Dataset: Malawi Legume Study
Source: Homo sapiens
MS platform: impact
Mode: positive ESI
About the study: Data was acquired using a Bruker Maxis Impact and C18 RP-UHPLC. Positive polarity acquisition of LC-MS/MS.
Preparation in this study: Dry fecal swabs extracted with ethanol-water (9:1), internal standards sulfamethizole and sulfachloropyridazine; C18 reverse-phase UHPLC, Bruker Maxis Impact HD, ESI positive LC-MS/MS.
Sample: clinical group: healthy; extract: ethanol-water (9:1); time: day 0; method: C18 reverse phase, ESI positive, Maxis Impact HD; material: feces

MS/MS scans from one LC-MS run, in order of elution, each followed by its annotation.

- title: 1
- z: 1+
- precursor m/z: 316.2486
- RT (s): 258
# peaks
84.080   20 = C5H10N+
85.029   323 = C4H5O2+
105.036   28
122.026   33
136.073   33
144.099   28
147.082   29 = C10H11O+ (loss of C7H23NO3)
149.059   203 = C9H9O2+ (loss of C8H25NO2)
150.063   48
151.021   27
162.112   23 = C7H16NO3+ (loss of C10H18O)
191.047   21
198.094   30
206.841   23
207.012   21
225.130   17
236.977   17
241.093   17
245.042   28
249.065   28
250.939   23
257.173   68 = C14H25O4+ (loss of C3H9N)
259.869   23
265.079   17
267.018   25
270.019   20
287.948   25
289.051   25
298.190   19
299.260   17
300.128   42
310.948   24
314.289   27
316.250   999 = C17H34NO4+ precursor
-> Ion formula C17H34NO4+; adduct and structure open. Likely class: Fatty Acyls. Estimated probability 0.99.

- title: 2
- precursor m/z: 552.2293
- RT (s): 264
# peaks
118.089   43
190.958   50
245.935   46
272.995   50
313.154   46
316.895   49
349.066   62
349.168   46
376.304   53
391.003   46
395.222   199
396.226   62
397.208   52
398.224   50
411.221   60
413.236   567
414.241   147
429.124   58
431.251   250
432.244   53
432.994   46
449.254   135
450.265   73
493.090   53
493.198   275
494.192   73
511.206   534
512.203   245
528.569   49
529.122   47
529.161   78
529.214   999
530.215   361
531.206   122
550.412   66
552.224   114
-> Unassigned.

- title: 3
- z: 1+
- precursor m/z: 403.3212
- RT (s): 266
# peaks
79.053   43 = C6H7+
107.085   50 = C8H11+
121.101   44 = C9H13+
129.087   55
131.087   50 = C10H11+
133.102   69 = C10H13+
135.119   72
143.086   78 = C11H11+
145.099   68
147.117   46 = C11H15+
157.100   69 = C12H13+
161.133   50 = C12H17+
171.120   44
177.163   44 = C13H21+
187.024   50
197.135   41
213.162   62 = C16H21+ (loss of C10H22O3)
215.178   43
227.183   70
255.211   76 = C19H27+ (loss of C7H16O3)
257.190   75 = C18H25O+ (loss of C8H18O2)
304.229   42
349.284   52
367.297   140 = C26H39O+ (loss of 2 H2O)
368.302   70
369.739   47
385.310   999 = C26H41O2+ (loss of H2O)
386.315   209
403.317   575 = C26H43O3+ precursor
-> Ion formula C26H43O3+; adduct and structure open. Likely class: Steroids and steroid derivatives. Estimated probability 1.00.

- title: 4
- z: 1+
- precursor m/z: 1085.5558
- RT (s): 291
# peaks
91.037   72
127.039   119 = C6H7O3+
141.018   138 = C6H5O4+
145.050   364 = C6H9O4+
163.060   225 = C6H11O5+
175.147   64 = C13H19+
177.165   70 = C13H21+
189.165   55 = C14H21+
201.163   110 = C15H21+
203.178   126
205.158   68 = C14H21O+
207.176   52
217.196   79 = C16H25+
325.104   52
339.097   78
365.319   59 = C27H41+
405.353   155 = C30H45+
406.356   101
423.312   58 = C25H43O5+
423.361   999 = C30H47O+
424.366   375
549.402   95
567.407   557
568.408   300
581.386   105
585.422   140
587.417   58
599.392   193 = C36H55O7+
725.421   158
743.434   276 = C42H63O11+
744.429   87
761.439   286
762.448   206
763.446   59
923.510   126
1085.553   501 = C54H85O22+ precursor
-> Ion C54H85O22+, likely [M+H]+ of C54H84O22; structure open. Estimated probability 0.91.
Ranked candidates for C54H84O22 [M+H]+: CC1=C(O)C(=O)CC(OC2CC(C)(C)CC3C4=CCC5C6(C)CCC(OC7OC(C(=O)O)C(O)C(O)C7OC7OC(CO)C(O)C(O)C7OC7OC(CO)C(O)C(O)C7O)C(C)(CO)C6CCC5(C)C4(C)CCC23C)O1 49%; CC1=C(O)C(=O)CC(OC23CCC(C)(C)CC2C2=CCC4C5(C)CCC(OC6OC(C(=O)O)C(O)C(O)C6OC6OC(CO)C(O)C(O)C6OC6OC(CO)C(O)C(O)C6O)C(C)(CO)C5CCC4(C)C2(C)CC3C)O1 12%; not listed 39%

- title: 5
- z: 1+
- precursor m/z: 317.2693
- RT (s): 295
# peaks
81.070   92 = C6H9+
83.085   447 = C6H11+
95.084   146
97.100   598 = C7H13+
109.100   197
111.115   373
115.079   120
121.101   139 = C9H13+ (loss of C9H24O4)
123.115   89
125.132   327 = C9H17+ (loss of C9H20O4)
133.102   236 = C10H13+ (loss of C8H24O4)
137.099   126
139.149   117 = C10H19+ (loss of C8H18O4)
147.118   97 = C11H15+ (loss of C7H22O4)
149.060   171
149.132   89 = C11H17+ (loss of C7H20O4)
151.112   92 = C10H15O+ (loss of C8H22O3)
161.134   173 = C12H17+ (loss of C6H20O4)
163.148   190 = C12H19+ (loss of C6H18O4)
165.128   101 = C11H17O+ (loss of C7H20O3)
165.164   93 = C12H21+ (loss of C6H16O4)
167.179   100 = C12H23+ (loss of C6H14O4)
169.123   88 = C10H17O2+ (loss of C8H20O2)
179.148   177
185.154   153 = C11H21O2+ (loss of C7H16O2)
193.161   231
197.154   138
207.178   99
211.173   124
222.236   95
225.185   135
245.226   422 = C18H29+ (loss of H8O4)
263.237   999 = C18H31O+ (loss of 3 H2O)
264.242   99
281.252   112
299.261   255 = C18H35O3+ (loss of H2O)
-> Ion C18H37O4+, likely [M+H]+ of C18H36O4; structure open. Likely class: Fatty Acyls. Estimated probability 0.97.

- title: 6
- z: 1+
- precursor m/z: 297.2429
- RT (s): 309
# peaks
83.093   40
95.090   111
97.099   83
99.081   72 = C6H11O+ (loss of C12H22O2)
109.102   75 = C8H13+ (loss of C10H20O3)
110.111   41
119.078   66
121.101   145 = C9H13+ (loss of C9H20O3)
123.118   73 = C9H15+ (loss of C9H18O3)
124.117   49
139.110   82
141.962   43
147.116   45 = C11H15+ (loss of C7H18O3)
151.940   46
167.143   44 = C11H19O+ (loss of C7H14O2)
173.138   46
187.131   91
193.152   55
195.135   49
203.126   50
223.168   44 = C14H23O2+ (loss of C4H10O)
243.211   56 = C18H27+ (loss of 3 H2O)
257.251   45
261.222   259 = C18H29O+ (loss of 2 H2O)
264.095   54
279.231   999 = C18H31O2+ (loss of H2O)
280.203   41
280.238   228
286.210   46
297.244   483 = C18H33O3+ precursor
-> Ion formula C18H33O3+; adduct and structure open. Estimated probability 1.00.

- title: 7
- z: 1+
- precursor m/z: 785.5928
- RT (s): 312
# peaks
121.102   50 = C9H13+
181.123   59 = C11H17O2+
193.123   42 = C12H17O2+
195.141   58
229.193   54
357.280   999 = C24H37O2+
358.278   281
375.286   161
376.294   56
785.597   60 = C48H81O8+ precursor
-> Ion formula C48H81O8+; adduct and structure open. Estimated probability 0.99.

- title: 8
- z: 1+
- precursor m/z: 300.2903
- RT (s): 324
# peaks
93.074   83
95.083   83
99.985   80
102.092   74 = C5H12NO+ (loss of C13H26O)
109.029   67
114.918   61
125.104   74
165.062   80
165.971   77
177.168   61
192.040   112
205.035   93
205.927   70
211.212   90
220.175   74
231.058   67
252.266   54
253.173   90
258.275   51
263.213   86
274.024   80
279.018   109
279.090   93
282.280   999 = C18H36NO+ (loss of H2O)
283.278   291
285.935   125
297.099   64
-> Ion formula C18H38NO2+; adduct and structure open. Estimated probability 1.00.
